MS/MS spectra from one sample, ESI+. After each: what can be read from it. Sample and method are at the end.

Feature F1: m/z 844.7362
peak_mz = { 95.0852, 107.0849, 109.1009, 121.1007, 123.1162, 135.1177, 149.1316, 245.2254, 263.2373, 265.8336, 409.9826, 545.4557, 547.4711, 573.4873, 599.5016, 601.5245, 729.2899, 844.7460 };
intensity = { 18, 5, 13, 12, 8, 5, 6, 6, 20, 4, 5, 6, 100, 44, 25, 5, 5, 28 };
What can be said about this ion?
triacylglycerol; TG 50:4; C53H94O6; [M+NH4]+. Only the total of carbons and double bonds is known. RT = 26.6 min.
Fragment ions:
- m/z 95.0852 C7H11+
- m/z 107.0849 C8H11+
- m/z 109.1009 C8H13+
- m/z 121.1007 C9H13+
- m/z 123.1162 C9H15+
- m/z 135.1177 C10H15+
- m/z 149.1316 C11H17+
- m/z 245.2254 C18H29+
- m/z 263.2373 C18H31O+
- m/z 545.4557 C35H61O4+
- m/z 547.4711 C35H63O4+
- m/z 573.4873 C37H65O4+
- m/z 599.5016 C39H67O4+
- m/z 844.7460 precursor

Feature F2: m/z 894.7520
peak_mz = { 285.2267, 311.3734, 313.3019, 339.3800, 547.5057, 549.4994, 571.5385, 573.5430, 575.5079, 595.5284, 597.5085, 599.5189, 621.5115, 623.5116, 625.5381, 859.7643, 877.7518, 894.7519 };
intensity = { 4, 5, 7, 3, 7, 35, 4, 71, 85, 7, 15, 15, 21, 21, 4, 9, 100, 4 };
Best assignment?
The ion is C57H100NO6+. Likely class: Glycerolipids. RT = 26.7 min.
Fragment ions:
- m/z 573.5430 C35H73O5+
- m/z 595.5284 C37H71O5+
- m/z 597.5085 C36H69O6+
- m/z 621.5115 C41H67NO3+•
- m/z 623.5116 C37H69NO6+•
- m/z 877.7518 C57H99NO5+•
- m/z 894.7519 precursor

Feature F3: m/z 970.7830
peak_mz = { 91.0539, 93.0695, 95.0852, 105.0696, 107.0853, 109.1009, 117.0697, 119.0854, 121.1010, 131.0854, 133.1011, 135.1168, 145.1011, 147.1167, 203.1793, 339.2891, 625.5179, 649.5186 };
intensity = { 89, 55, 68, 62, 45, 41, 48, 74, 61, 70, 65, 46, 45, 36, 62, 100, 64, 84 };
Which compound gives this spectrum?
Level 3: TG 60:11 | C63H100O6 | [M+NH4]+. Sum composition; the individual chains are not resolved. RT = 26.7 min.
Fragment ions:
- m/z 91.0539 C7H7+
- m/z 93.0695 C7H9+
- m/z 95.0852 C7H11+
- m/z 105.0696 C8H9+
- m/z 107.0853 C8H11+
- m/z 109.1009 C8H13+
- m/z 117.0697 C9H9+
- m/z 119.0854 C9H11+
- m/z 121.1010 C9H13+
- m/z 131.0854 C10H11+
- m/z 133.1011 C10H13+
- m/z 135.1168 C10H15+
- m/z 145.1011 C11H13+
- m/z 147.1167 C11H15+
- m/z 203.1793 C15H23+
- m/z 339.2891 C21H39O3+
- m/z 625.5179 C41H69O4+
- m/z 649.5186 C43H69O4+

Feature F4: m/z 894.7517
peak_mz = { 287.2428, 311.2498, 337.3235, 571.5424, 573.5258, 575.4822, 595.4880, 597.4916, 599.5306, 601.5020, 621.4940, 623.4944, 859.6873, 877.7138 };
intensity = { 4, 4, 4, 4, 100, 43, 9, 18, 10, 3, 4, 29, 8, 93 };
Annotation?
The ion is C57H100NO6+. Likely class: Glycerolipids. RT = 26.5 min.
Fragment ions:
- m/z 575.4822 C40H63O2+

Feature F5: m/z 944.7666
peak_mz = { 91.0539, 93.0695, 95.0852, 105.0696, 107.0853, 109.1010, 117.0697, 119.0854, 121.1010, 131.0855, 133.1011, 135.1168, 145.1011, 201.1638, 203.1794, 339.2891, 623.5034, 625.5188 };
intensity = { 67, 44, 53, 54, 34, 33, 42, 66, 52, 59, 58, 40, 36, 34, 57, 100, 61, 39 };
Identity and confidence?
Ion C61H102NO6+, likely [M+NH4]+ of C61H98O6; structure open. Likely class: Glycerolipids. RT = 26.5 min.
Fragment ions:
- m/z 91.0539 C7H7+
- m/z 93.0695 C7H9+
- m/z 95.0852 C7H11+
- m/z 105.0696 C8H9+
- m/z 107.0853 C8H11+
- m/z 109.1010 C8H13+
- m/z 117.0697 C9H9+
- m/z 119.0854 C9H11+
- m/z 121.1010 C9H13+
- m/z 131.0855 C10H11+
- m/z 133.1011 C10H13+
- m/z 135.1168 C10H15+
- m/z 145.1011 C11H13+
- m/z 201.1638 C15H21+
- m/z 203.1794 C15H23+
- m/z 339.2891 C21H39O3+
- m/z 623.5034 C41H67O4+
- m/z 625.5188 C41H69O4+

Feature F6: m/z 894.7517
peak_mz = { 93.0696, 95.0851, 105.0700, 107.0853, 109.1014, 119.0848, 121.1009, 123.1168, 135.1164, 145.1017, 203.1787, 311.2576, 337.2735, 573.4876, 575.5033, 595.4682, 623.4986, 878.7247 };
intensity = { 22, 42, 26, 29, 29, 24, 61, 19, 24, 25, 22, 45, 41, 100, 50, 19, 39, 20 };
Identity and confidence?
Ion formula probably C57H100NO6+. RT = 26.5 min.
Fragment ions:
- m/z 93.0696 C7H9+
- m/z 95.0851 C7H11+
- m/z 105.0700 C8H9+
- m/z 107.0853 C8H11+
- m/z 109.1014 C8H13+
- m/z 119.0848 C9H11+
- m/z 121.1009 C9H13+
- m/z 123.1168 C9H15+
- m/z 135.1164 C10H15+
- m/z 145.1017 C11H13+
- m/z 203.1787 C15H23+
- m/z 311.2576 C19H35O3+
- m/z 337.2735 C21H37O3+
- m/z 573.4876 C37H65O4+
- m/z 575.5033 C37H67O4+
- m/z 878.7247 C56H96NO6+ (loss of CH4)

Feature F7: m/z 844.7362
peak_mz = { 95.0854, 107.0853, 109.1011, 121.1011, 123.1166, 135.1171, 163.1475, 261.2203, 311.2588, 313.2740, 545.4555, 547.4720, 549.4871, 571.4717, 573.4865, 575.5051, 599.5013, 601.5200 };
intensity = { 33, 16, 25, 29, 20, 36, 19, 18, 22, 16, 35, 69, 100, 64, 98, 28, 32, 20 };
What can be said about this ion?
triacylglycerol; TG 50:4; C53H94O6; [M+NH4]+. Sum composition; the individual chains are not resolved. RT = 26.7 min.
Fragment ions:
- m/z 95.0854 C7H11+
- m/z 107.0853 C8H11+
- m/z 109.1011 C8H13+
- m/z 121.1011 C9H13+
- m/z 123.1166 C9H15+
- m/z 135.1171 C10H15+
- m/z 163.1475 C12H19+
- m/z 261.2203 C18H29O+
- m/z 311.2588 C19H35O3+
- m/z 313.2740 C19H37O3+
- m/z 545.4555 C35H61O4+
- m/z 547.4720 C35H63O4+
- m/z 549.4871 C35H65O4+
- m/z 571.4717 C37H63O4+
- m/z 573.4865 C37H65O4+
- m/z 575.5051 C37H67O4+
- m/z 599.5013 C39H67O4+
- m/z 601.5200 C39H69O4+

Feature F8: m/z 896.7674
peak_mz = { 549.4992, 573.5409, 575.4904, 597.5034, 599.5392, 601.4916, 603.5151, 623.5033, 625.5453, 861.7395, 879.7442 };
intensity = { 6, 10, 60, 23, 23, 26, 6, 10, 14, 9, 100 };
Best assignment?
The ion is C57H102NO6+. Likely class: Glycerolipids. RT = 26.9 min.
Fragment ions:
- m/z 573.5409 C42H69+
- m/z 575.4904 C36H65NO4+•
- m/z 599.5392 C40H71O3+
- m/z 623.5033 C41H67O4+
- m/z 879.7442 C57H99O6+ (loss of NH3)

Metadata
Species: Homo sapiens
Study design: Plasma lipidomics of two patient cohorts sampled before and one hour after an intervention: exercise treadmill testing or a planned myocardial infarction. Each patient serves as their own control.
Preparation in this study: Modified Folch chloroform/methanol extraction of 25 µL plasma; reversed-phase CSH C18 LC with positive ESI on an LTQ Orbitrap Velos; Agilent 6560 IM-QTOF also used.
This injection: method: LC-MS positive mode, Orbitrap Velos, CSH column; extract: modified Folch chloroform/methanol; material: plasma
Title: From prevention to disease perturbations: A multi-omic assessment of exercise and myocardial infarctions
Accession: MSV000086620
